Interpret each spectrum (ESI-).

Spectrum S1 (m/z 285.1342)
59.0137 [100] C2H3O2-
121.0302 [23] C7H5O2-
171.8289 [20]
ID: Composition C14H21O6-; not identified further. Confidence 0.91. Elutes at 1246 s. Energy setting: 30.

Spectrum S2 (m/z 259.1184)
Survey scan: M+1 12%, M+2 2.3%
59.0139 [34] C2H3O2-
87.0088 [39] C3H3O3-
121.0294 [100] C7H5O2-
259.1191 [81] C12H19O6- (precursor)
ID: Composition C12H19O6-; not identified further. Confidence 0.94. Elutes at 1247 s. Energy setting: 30.

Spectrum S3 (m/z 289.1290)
59.0138 [100] C2H3O2-
60.0171 [12]
87.0088 [3]
186.9631 [5]
197.9199 [3]
203.9740 [3]
204.9745 [10]
227.9746 [3]
228.9744 [13]
ID: Composition C13H21O7-; not identified further. Another ion of the same compound would help confirm this. Confidence 0.94. Elutes at 1247 s. Energy setting: 30.

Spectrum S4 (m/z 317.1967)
59.0139 [100] C2H3O2-
87.0087 [37] C3H3O3-
99.0452 [65] C5H7O2-
104.8805 [26]
113.0608 [35] C6H9O2-
190.0805 [23]
232.2801 [25]
ID: Composition C16H29O6-; not identified further. Confidence 0.98. Elutes at 1248 s. Energy setting: 30.

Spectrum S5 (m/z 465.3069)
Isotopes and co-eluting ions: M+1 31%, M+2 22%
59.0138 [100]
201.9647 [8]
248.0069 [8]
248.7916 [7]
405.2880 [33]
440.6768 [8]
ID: Unassigned. Elutes at 1248 s. Energy setting: 30.

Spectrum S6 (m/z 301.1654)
59.0139 [48] C2H3O2-
121.0296 [100] C7H5O2-
123.8389 [19]
301.1656 [21] C15H25O6- (precursor)
ID: Composition C15H25O6-; not identified further. Confidence 0.92. Elutes at 1248 s. Energy setting: 30.

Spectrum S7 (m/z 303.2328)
59.0138 [100] C2H3O2-
87.0087 [75]
90.0840 [28]
121.0297 [28] C7H5O2-
303.2341 [56] C20H31O2- (precursor)
ID: Composition C20H31O2-; not identified further. Confidence 0.94. Elutes at 1249 s. Energy setting: 30.

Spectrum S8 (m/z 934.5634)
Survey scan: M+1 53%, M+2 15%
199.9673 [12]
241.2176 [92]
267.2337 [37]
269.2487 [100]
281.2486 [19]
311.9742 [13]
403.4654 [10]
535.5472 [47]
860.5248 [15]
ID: No confident match or formula. Elutes at 1250 s. Energy setting: 30.

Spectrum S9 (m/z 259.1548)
50.0311 [21]
59.0138 [32] C2H3O2-
87.0093 [56] C3H3O3-
121.0294 [100] C7H5O2-
259.1555 [51] C13H23O5- (precursor)
ID: Composition C13H23O5-; not identified further. Confidence 0.99. Elutes at 1250 s. Energy setting: 30.

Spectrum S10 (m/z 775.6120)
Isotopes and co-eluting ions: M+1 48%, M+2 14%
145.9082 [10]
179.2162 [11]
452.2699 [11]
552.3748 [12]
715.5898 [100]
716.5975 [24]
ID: Unknown. Elutes at 1250 s. Energy setting: 30.

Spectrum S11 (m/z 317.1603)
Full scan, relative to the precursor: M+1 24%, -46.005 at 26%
57.0345 [26] C3H5O-
59.0138 [100] C2H3O2-
71.0136 [4]
73.0292 [12] C3H5O2-
85.0297 [3]
87.0086 [38] C3H3O3-
87.0452 [7] C4H7O2-
89.0247 [3]
95.0501 [14] C6H7O-
97.0658 [9] C6H9O-
99.0450 [62] C5H7O2-
101.0245 [4] C4H5O3-
111.0449 [3]
113.0606 [22] C6H9O2-
125.0609 [4]
127.0403 [5] C6H7O3-
127.0769 [6] C7H11O2-
129.0563 [6] C6H9O3-
139.0765 [3]
141.0170 [2]
143.0710 [18] C7H11O3-
145.0508 [9] C6H9O4-
155.0721 [5] C8H11O3-
159.0663 [4]
173.0459 [3]
173.0826 [3]
185.0821 [3]
191.9844 [7]
199.0987 [3]
226.9867 [15]
234.9769 [5]
235.9735 [17]
257.1034 [7] C12H17O6- loss of C3H8O
257.1401 [16] C13H21O5- loss of C2H4O2
259.1197 [6]
317.1605 [48] C15H25O7- (precursor)
ID: Best ion formula, uncertain: C15H25O7-. Confidence 0.69. Elutes at 1251 s. Energy setting: 30.

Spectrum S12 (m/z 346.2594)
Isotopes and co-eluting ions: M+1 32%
59.0137 [100] C2H3O2-
87.1202 [12]
93.1145 [11]
260.9802 [11]
ID: Composition C18H36NO5-; not identified further. Confidence 0.97. Elutes at 1252 s. Energy setting: 30.

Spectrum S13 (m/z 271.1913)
87.0090 [56] C3H3O3-
183.1031 [66] C10H15O3- loss of C5H12O
271.1908 [100] C15H27O4- (precursor)
ID: Composition C15H27O4-; not identified further. Confidence 0.97. Elutes at 1252 s. Energy setting: 30.

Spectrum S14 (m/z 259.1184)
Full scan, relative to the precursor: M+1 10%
57.0346 [11] C3H5O-
59.0138 [35] C2H3O2-
73.0293 [12] C3H5O2-
85.0294 [3]
87.0086 [54] C3H3O3-
87.0451 [4]
89.0247 [3]
95.0501 [3]
97.0658 [5] C6H9O-
99.0450 [12] C5H7O2-
101.0245 [3]
111.0451 [2]
111.0815 [7] C7H11O-
113.0606 [8] C6H9O2-
121.0293 [100] C7H5O2-
122.0329 [3]
125.0612 [3]
127.0397 [6] C6H7O3-
127.0766 [5] C7H11O2-
137.0977 [3]
139.0764 [2]
143.0347 [2]
143.0712 [16] C7H11O3-
145.0509 [3]
153.0925 [4]
155.0717 [3]
155.1084 [3]
161.0453 [2]
185.0820 [2]
199.0983 [4] C10H15O4- loss of C2H4O2
199.1348 [3]
201.0771 [3]
215.0925 [3]
241.1084 [4] C12H17O5- loss of H2O
241.1431 [3]
259.1191 [82] C12H19O6- (precursor)
ID: Composition C12H19O6-; not identified further. Confidence 0.97. Elutes at 1253 s. Energy setting: 30.

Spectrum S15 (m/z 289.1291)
59.0138 [100] C2H3O2-
60.0172 [12]
121.0295 [3]
170.8108 [2]
204.9746 [8]
227.9713 [3]
228.9736 [12]
229.9810 [3]
ID: Composition C13H21O7-; not identified further. Another ion of the same compound would help confirm this. Confidence 0.93. Elutes at 1253 s. Energy setting: 30.

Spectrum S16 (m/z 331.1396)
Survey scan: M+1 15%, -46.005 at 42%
57.0345 [4] C3H5O-
59.0138 [100] C2H3O2-
73.0295 [3]
87.0086 [10] C3H3O3-
87.0450 [2]
97.0656 [5] C6H9O-
99.0448 [5] C5H7O2-
113.0603 [5] C6H9O2-
115.0399 [4] C5H7O3-
139.0764 [4]
143.0715 [6] C7H11O3-
183.1038 [4]
271.1188 [17] C13H19O6- loss of C2H4O2
ID: Composition C15H23O8-; not identified further. Confidence 1.00. Elutes at 1255 s. Energy setting: 30.

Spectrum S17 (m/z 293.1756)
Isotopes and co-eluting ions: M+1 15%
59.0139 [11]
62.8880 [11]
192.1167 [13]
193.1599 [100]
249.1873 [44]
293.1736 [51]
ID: Not annotated. Elutes at 1255 s. Energy setting: 30.

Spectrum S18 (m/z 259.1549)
59.0137 [30] C2H3O2-
87.0086 [43] C3H3O3-
116.1342 [22]
121.0299 [100] C7H5O2-
259.1548 [51] C13H23O5- (precursor)
ID: Composition C13H23O5-; not identified further. Confidence 0.99. Elutes at 1256 s. Energy setting: 30.

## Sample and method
Instrument: Thermo Orbitrap ID-X Tribrid
Method: negative mode lipidomics, C18
Run type: pooled QC
Sample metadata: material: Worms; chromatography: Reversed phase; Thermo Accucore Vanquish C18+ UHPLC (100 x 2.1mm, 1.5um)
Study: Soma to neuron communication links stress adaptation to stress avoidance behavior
